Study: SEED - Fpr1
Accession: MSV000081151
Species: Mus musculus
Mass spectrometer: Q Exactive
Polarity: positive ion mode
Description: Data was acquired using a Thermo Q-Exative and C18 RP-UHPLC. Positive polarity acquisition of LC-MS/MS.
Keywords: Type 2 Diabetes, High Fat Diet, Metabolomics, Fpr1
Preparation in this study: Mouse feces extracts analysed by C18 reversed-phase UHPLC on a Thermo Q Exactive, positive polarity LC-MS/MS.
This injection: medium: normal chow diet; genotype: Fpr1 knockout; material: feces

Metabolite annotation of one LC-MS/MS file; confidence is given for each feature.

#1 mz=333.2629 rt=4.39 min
Tall (over 40%)	81.0700 [C6H9+]	95.0855 [C7H11+]	109.1012 [C8H13+]	279.2313 [C18H31O2+ loss of 3 H2O]
Medium (10 to 40%)	67.0545 [C5H7+]	69.0702 [C5H9+]	83.0856 [C6H11+]	93.0699 [C7H9+]	97.1012 [C7H13+]	107.0855 [C8H11+]	121.1011 [C9H13+]	123.1168 [C9H15+]	133.1011 [C10H13+]	135.1167 [C10H15+]	137.1325 [C10H17+]	147.1168 [C11H15+]	161.1324 [C12H17+]	243.2104 [C18H27+ loss of H10O5]	261.2209 [C18H29O+ loss of H8O4]	280.2349
Short (up to 10%)	79.0543 [C6H7+]	149.1326 [C11H17+]
ID: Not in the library, but it fragments like 13,14-dihydro Prostaglandin F1-alpha (CCCCCC(O)CCC1C(O)CC(O)C1CCCCCCC(=O)O) offset by -26.0157 = -C2H2. That gives C18H36O5 ([M+H]+). Suggests C2H2 fewer. The link is tentative.

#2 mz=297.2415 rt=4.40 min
Tall (over 40%)	67.0546 [C5H7+]	81.0701 [C6H9+]	95.0855 [C7H11+]	109.1013 [C8H13+]	232.9281	279.2315 [C18H31O2+ loss of H2O]
Medium (10 to 40%)	55.0547 [C4H7+]	69.0702 [C5H9+]	83.0857 [C6H11+]	93.0700 [C7H9+]	107.0857 [C8H11+]	121.1011 [C9H13+]	123.1168 [C9H15+]	133.1009 [C10H13+]	135.1166 [C10H15+]	137.1325 [C10H17+]	147.1167 [C11H15+]	161.1324 [C12H17+]	243.2123	250.9390	261.2209 [C18H29O+ loss of 2 H2O]	297.2408 [precursor]
ID: Composition C18H33O3+; not identified further.

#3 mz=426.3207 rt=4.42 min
Tall (over 40%)	355.2631 [C24H35O2+ loss of H9NO3]	373.2736 [C24H37O3+ loss of 2 H2O + NH3]
Medium (10 to 40%)	147.1168 [C11H15+]	161.1325 [C12H17+]	247.1690	261.1843	356.2664	374.2774
Short (up to 10%)	107.0856 [C8H11+]	119.0855 [C9H11+]	121.1011 [C9H13+]	133.1012 [C10H13+]	145.1012 [C11H13+]	159.1169 [C12H15+]	207.1379	211.1481	213.1638 [C16H21+]	225.1637	231.1744	259.1687	337.2525 [C24H33O+ loss of H11NO4]	353.2475
ID: Level 3: C24H40O5 | [M+NH4]+ | cholic acid or isomer | CC12C(O)CC3C(C(O)CC4CC(O)CCC43C)C1CCC2C(C)CCC(=O)O

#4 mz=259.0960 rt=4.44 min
Tall (over 40%)	121.0648 [C8H9O+ (piece *C(C)c1ccc(O)cc1)]	149.0598 [C9H9O2+ (piece *C(=O)C(C)c1ccc(O)cc1)]
Medium (10 to 40%)	137.0596 [C8H9O2+]	165.0546 [C9H9O3+ (piece *C(C)C(=O)c1ccc(O)cc1O)]
Short (up to 10%)	93.0699	119.0489 [C8H7O+]	122.0680	150.0625	213.0914 [C14H13O2+ loss of CH2O2]	224.1238	241.0865	259.0963 [precursor]
ID: O-Desmethylangolensin, CC(C(=O)c1ccc(O)cc1O)c1ccc(O)cc1; C15H14O4, [M+H]+. No standard was run. Likely class: Stilbenes.
Chance of each structure for C15H14O4 [M+H]+: 0.97 O-Desmethylangolensin, CC(C(=O)c1ccc(O)cc1O)c1ccc(O)cc1 | 0.03 not listed

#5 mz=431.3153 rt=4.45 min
Tall (over 40%)	413.3049 [C27H41O3+ loss of H2O]
Medium (10 to 40%)	95.0855 [C7H11+]	107.0854 [C8H11+]	121.1013 [C9H13+]	133.1010 [C10H13+]	145.1011 [C11H13+]	147.1171 [C11H15+]	159.1170 [C12H15+]	213.1636 [C16H21+]	227.1793 [C17H23+]	241.1953 [C18H25+]	255.2110 [C19H27+]	414.3087	431.3210
Short (up to 10%)	81.0701 [C6H9+]	105.0701 [C8H9+]	109.1012 [C8H13+]	119.0856 [C9H11+]	135.1170 [C10H15+]	171.1168 [C13H15+]	173.1329 [C13H17+]	199.1486 [C15H19+]
ID: Composition C27H43O4+; not identified further. Likely class: Steroids and steroid derivatives.

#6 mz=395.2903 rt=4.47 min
Tall (over 40%)	70.0654 [C4H8N+]	87.0918 [C4H11N2+]	377.2793 [C22H37N2O3+ loss of H2O]
Medium (10 to 40%)	88.0758 [C4H10NO+]	245.1893 [C17H25O+]	330.2425 [C21H32NO2+ loss of CH7NO2]	359.2692 [C22H35N2O2+ loss of 2 H2O]	395.2894 [precursor]
Short (up to 10%)	67.0547 [C5H7+]	69.0704	81.0699 [C6H9+]	95.0859	107.0858	109.1012 [C8H13+]	123.1171	147.0804 [C10H11O+]	151.0753 [C9H11O2+]	163.0752 [C10H11O2+]	175.0753 [C11H11O2+]	273.1861	360.2545	378.2831
ID: Likely formula C22H38N2O4 ([M+H]+, ion C22H39N2O4+).

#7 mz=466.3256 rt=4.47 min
Tall (over 40%)	110.0713 [C5H8N3+]	466.3275 [precursor]
Medium (10 to 40%)	156.0768 [C6H10N3O2+]	420.3224 [C24H42N3O3+ loss of CH2O2]
Short (up to 10%)	81.0700	83.0604 [C4H7N2+]	85.1012	93.0447	93.0699	95.0603 [C5H7N2+]	95.0857	107.0854	111.0550	112.0869 [C5H10N3+]	133.1010	140.0706 [C7H10NO2+]	145.1010	413.3054 [C25H39N3O2+•]	414.3088	421.3223	422.3375 [C24H44N3O3+ loss of CO2]	431.3161
ID: Composition C25H44N3O5+; not identified further.

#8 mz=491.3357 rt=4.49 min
Tall (over 40%)	119.0855 [C9H11+]	145.1012 [C11H13+]	173.1325 [C13H17+]	175.1486 [C13H19+]	177.1636 [C13H21+]	187.1481 [C14H19+]
Medium (10 to 40%)	81.0701 [C6H9+]	95.0854 [C7H11+]	109.1012 [C8H13+]	121.1008 [C9H13+]	131.0853 [C10H11+]	133.1013 [C10H13+]	159.1171 [C12H15+]	161.1323 [C12H17+]	171.1168 [C13H15+]	185.1326 [C14H17+]	189.1640 [C14H21+]	193.1584 [C13H21O+]	199.1483 [C15H19+]	201.1635 [C15H21+]	437.3060 [C29H41O3+ loss of 3 H2O]	447.3604
ID: Likely formula C29H46O6 ([M+H]+, ion C29H47O6+).

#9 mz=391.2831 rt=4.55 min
Tall (over 40%)	355.2632 [C24H35O2+ loss of 2 H2O]
Medium (10 to 40%)	81.0700 [C6H9+]	95.0855 [C7H11+]	109.1012 [C8H13+]	133.1011 [C10H13+]	135.1168 [C10H15+]	145.1012 [C11H13+]	147.1168 [C11H15+]	159.1169 [C12H15+]	161.1325 [C12H17+]	173.1325 [C13H17+]	213.1637 [C16H21+]	337.2523 [C24H33O+ loss of 3 H2O]	356.2667	373.2737 [C24H37O3+ loss of H2O]
Short (up to 10%)	105.0698 [C8H9+]	107.0855 [C8H11+]	119.0855 [C9H11+]	121.1012 [C9H13+]	185.1325 [C14H17+]	199.1480 [C15H19+]	319.2415 [C24H31+ loss of H8O4]
ID: Likely formula C24H38O4 ([M+H]+, ion C24H39O4+). Likely class: Steroids and steroid derivatives.
Chance of each structure for C24H38O4 [M+H]+: 0.09 CC(CCC(=O)O)C1CCC2C3CC(=O)C4CC(O)CCC4(C)C3CCC12C | 0.05 3beta,7beta-Dihydroxychol-5-en-24-oic Acid, CC(CCC(=O)O)C1CCC2C3C(O)C=C4CC(O)CCC4(C)C3CCC12C | 0.86 not listed

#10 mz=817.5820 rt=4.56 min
Tall (over 40%)	355.2633 [C24H35O2+]	373.2739 [C24H37O3+]
Medium (10 to 40%)	159.1169 [C12H15+]	161.1325 [C12H17+]	337.2522 [C24H33O+]	356.2665
Short (up to 10%)	81.0700 [C6H9+]	95.0855	105.0700	107.0856	109.1012	121.1012	133.1011	135.1168 [C10H15+]	145.1012 [C11H13+]	147.1168 [C11H15+]	173.1324 [C13H17+]	185.1325	199.1481 [C15H19+]	213.1638 [C16H21+]	319.2418 [C24H31+]	374.2770
ID: Composition C48H81O10+; not identified further.
Chance of each structure for C24H40O5 [2M+H]+: 0.30 Muricholic acid, CC(CCC(=O)O)C1CCC2C3C(O)C(O)C4CC(O)CCC4(C)C3CCC12C | 0.70 not listed

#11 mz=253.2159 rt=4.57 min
Tall (over 40%)	55.0547 [C4H7+]	69.0702 [C5H9+]	81.0700 [C6H9+]	83.0856 [C6H11+]	95.0855 [C7H11+]	97.1012 [C7H13+]	109.1013 [C8H13+]	121.1012 [C9H13+]	133.1011 [C10H13+]	135.1167 [C10H15+]	217.1953 [C16H25+ loss of 2 H2O]
Medium (10 to 40%)	57.0703 [C4H9+]	67.0546 [C5H7+]	93.0699 [C7H9+]	107.0855 [C8H11+]	111.1168 [C8H15+]	119.0856 [C9H11+]	123.1168 [C9H15+]	147.1169	161.1325	235.2058 [C16H27O+ loss of H2O]	253.2159 [precursor]
ID: Composition C16H29O2+; not identified further. Likely class: Fatty Acyls.

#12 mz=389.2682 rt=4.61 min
Tall (over 40%)	335.2365 [C24H31O+ loss of 3 H2O]	353.2476 [C24H33O2+ loss of 2 H2O]	371.2581 [C24H35O3+ loss of H2O]
Medium (10 to 40%)	95.0855 [C7H11+]	145.1012 [C11H13+]	157.1011 [C12H13+]	197.1324 [C15H17+]	199.1480 [C15H19+]	209.1326 [C16H17+]	211.1480 [C16H19+]	227.1431 [C16H19O+]	235.1481	245.1534 [C16H21O2+]	253.1584	271.1689 [C18H23O2+]	317.2260 [C24H29+ loss of H8O4]	354.2511	389.2686 [precursor]
Short (up to 10%)	143.0856 [C11H11+]	159.1168 [C12H15+]	225.1637 [C17H21+]	336.2401
ID: Composition C24H37O4+; not identified further. Likely class: Steroids and steroid derivatives.

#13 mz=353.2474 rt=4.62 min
Tall (over 40%)	235.1481 [C18H19+]	253.1584 [C18H21O+]	271.1689 [C18H23O2+ loss of C6H10]	317.2260 [C24H29+ loss of 2 H2O]	335.2365 [C24H31O+ loss of H2O]	353.2482 [precursor]
Medium (10 to 40%)	83.0856 [C6H11+]	95.0855 [C7H11+]	143.0856 [C11H11+]	145.1012 [C11H13+]	157.1013 [C12H13+]	169.1013 [C13H13+]	171.1168 [C13H15+]	183.1167 [C14H15+]	185.1324 [C14H17+]	209.1323 [C16H17+]	225.1638 [C17H21+]	227.1431 [C16H19O+]	245.1534 [C16H21O2+]	285.1844 [C19H25O2+ loss of C5H8]	297.1842 [C20H25O2+ loss of C4H8]
Short (up to 10%)	311.1996 [C21H27O2+ loss of C3H6]
ID: Composition C24H33O2+; not identified further. Likely class: Steroids and steroid derivatives.

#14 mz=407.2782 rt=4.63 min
Tall (over 40%)	243.1378	307.2411 [C23H31+]	353.2476 [C24H33O2+ loss of 3 H2O]
Medium (10 to 40%)	145.1012 [C11H13+]	147.1168 [C11H15+]	197.1325 [C15H17+]	213.1638 [C16H21+]	245.1535 [C16H21O2+]	271.1687	335.2366 [C24H31O+ loss of H8O4]	354.2511	371.2582 [C24H35O3+ loss of 2 H2O]	389.2689 [C24H37O4+ loss of H2O]
Short (up to 10%)	109.1012 [C8H13+]	159.1169 [C12H15+]	199.1480 [C15H19+]	225.1636	227.1434	231.1742 [C16H23O+]	253.1584	317.2259 [C24H29+ loss of H10O5]	325.2519 [C23H33O+ loss of CH6O4]
ID: [M+H]+ of 3-alpha-7-beta-12-keto (C24H38O5); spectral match. CC(CCC(=O)O)C1CCC2C3C(O)CC4CC(O)CCC4(C)C3CC(=O)C12C. Compound class: Steroids and steroid derivatives.

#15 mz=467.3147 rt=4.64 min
Tall (over 40%)	95.0854 [C7H11+]	109.1012 [C8H13+]	149.1326 [C11H17+]	159.1168 [C12H15+]	173.1325 [C13H17+]	215.1796	467.3153 [precursor]
Medium (10 to 40%)	81.0700 [C6H9+]	93.0699 [C7H9+]	105.0700 [C8H9+]	107.0855 [C8H11+]	119.0855 [C9H11+]	121.1012 [C9H13+]	133.1010 [C10H13+]	135.1164 [C10H15+]	145.1012 [C11H13+]	147.1167 [C11H15+]	161.1322 [C12H17+]	189.1633 [C14H21+]	201.1637 [C15H21+]	203.1795	421.3086 [C29H41O2+ loss of CH2O2]
ID: Level 3: related to the [M+H-H2O]+ ion of enoxolone, CC1(C(=O)O)CCC2(C)CCC3(C)C(=CC(=O)C4C5(C)CCC(O)C(C)(C)C5CCC43C)C2C1, with +O -H2 (+13.9793 Da). That gives C30H43O4+. The link is tentative.

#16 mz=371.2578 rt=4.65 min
Tall (over 40%)	335.2364 [C24H31O+ loss of 2 H2O]	353.2476 [C24H33O2+ loss of H2O]	371.2582 [precursor]
Medium (10 to 40%)	107.0856 [C8H11+]	145.1012 [C11H13+]	147.1169 [C11H15+]	157.1013 [C12H13+]	159.1166 [C12H15+]	197.1326 [C15H17+]	211.1482 [C16H19+]	243.1379 [C16H19O2+]	307.2414 [C23H31+ loss of CH2O2 + H2O]	317.2262 [C24H29+ loss of 3 H2O]	354.2518
Short (up to 10%)	81.0701 [C6H9+]	95.0855 [C7H11+]	105.0699 [C8H9+]	133.1016 [C10H13+]	185.1323 [C14H17+]	209.1340	225.1635 [C17H21+]	229.1582 [C16H21O+]
ID: Composition C24H35O3+; not identified further. Likely class: Steroids and steroid derivatives.

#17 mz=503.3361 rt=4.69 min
Tall (over 40%)	95.0855 [C7H11+]	105.0699 [C8H9+]	107.0855 [C8H11+]	109.1013 [C8H13+]	119.0855 [C9H11+]	121.1012 [C9H13+]	131.0854 [C10H11+]	133.1009 [C10H13+]	135.1167 [C10H15+]	145.1011 [C11H13+]	147.1167 [C11H15+]	157.1011 [C12H13+]	159.1167 [C12H15+]	171.1172 [C13H15+]	173.1324 [C13H17+]	175.1480 [C13H19+]	185.1325 [C14H17+]	187.1480 [C14H19+]	201.1635 [C15H21+]	221.1536 [C14H21O2+]	229.1584	467.3155 [C30H43O4+ loss of 2 H2O]
ID: Tentative: ilexgeninA (C30H46O6, [M+H]+), CC1CCC2(C(=O)O)CCC3(C)C(=CCC4C5(C)CCC(O)C(C)(C(=O)O)C5CCC43C)C2C1(C)O, or a close isomer. Compound class: Lipids and lipid-like molecules / Prenol lipids.

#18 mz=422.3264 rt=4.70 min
Tall (over 40%)	368.2944 [C25H38NO+ loss of 3 H2O]
Medium (10 to 40%)	96.0442 [C5H6NO+]	114.0914 [C6H12NO+]	145.1010 [C11H13+]	199.1481 [C15H19+]	209.1324 [C16H17+]	319.2417 [C24H31+]	337.2539 [C24H33O+ loss of CH11NO3]
Short (up to 10%)	81.0701 [C6H9+]	85.0645 [C5H9O+]	95.0854 [C7H11+]	105.0699 [C8H9+]	107.0856 [C8H11+]	133.1009 [C10H13+]	154.1233 [C9H16NO+]	159.1169 [C12H15+]	185.1333 [C14H17+]	213.1641 [C16H21+]	227.1422 [C16H19O+]	227.1792 [C17H23+]	369.2958	386.3065 [C25H40NO2+ loss of 2 H2O]
ID: Composition C25H44NO4+; not identified further. Likely class: Steroids and steroid derivatives.

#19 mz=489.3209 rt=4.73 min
Tall (over 40%)	119.0856 [C9H11+]	147.1169 [C11H15+]	161.1324 [C12H17+]	173.1325 [C13H17+]	175.1481 [C13H19+]	187.1481 [C14H19+]	191.1429 [C13H19O+]	193.1587 [C13H21O+]	407.2946 [C28H39O2+ loss of CH6O4]
Medium (10 to 40%)	95.0855 [C7H11+]	105.0698 [C8H9+]	107.0854 [C8H11+]	111.0804 [C7H11O+]	121.1012 [C9H13+]	133.1011 [C10H13+]	145.1010 [C11H13+]	149.1325 [C11H17+]	159.1167 [C12H15+]	163.1481 [C12H19+]	209.1533 [C13H21O2+]	233.1538 [C15H21O2+]	425.3052 [C28H41O3+ loss of CH2O2 + H2O]
ID: Likely formula C29H44O6 ([M+H]+, ion C29H45O6+).
Chance of each structure for C29H44O6 [M+H]+: 0.16 CC1(C)CCC2(C(=O)O)CCC3=C(CCC4C3(C)CCC3C4(C)CC(O)C(O)C3(C)C(=O)O)C2C1 | 0.84 not listed

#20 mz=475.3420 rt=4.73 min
Tall (over 40%)	177.1639 [C13H21+]
Medium (10 to 40%)	95.0856 [C7H11+]	121.1012 [C9H13+]	149.1327 [C11H17+]	175.1483 [C13H19+]	189.1637 [C14H21+]
Short (up to 10%)	81.0701 [C6H9+]	105.0700 [C8H9+]	107.0856 [C8H11+]	109.1012 [C8H13+]	119.0857 [C9H11+]	133.1011 [C10H13+]	135.1169 [C10H15+]	145.1014 [C11H13+]	147.1170 [C11H15+]	159.1171 [C12H15+]	161.1326 [C12H17+]	173.1326 [C13H17+]	178.1675	187.1482 [C14H19+]	199.1480 [C15H19+]	203.1797 [C15H23+]
ID: Composition C29H47O5+; not identified further.
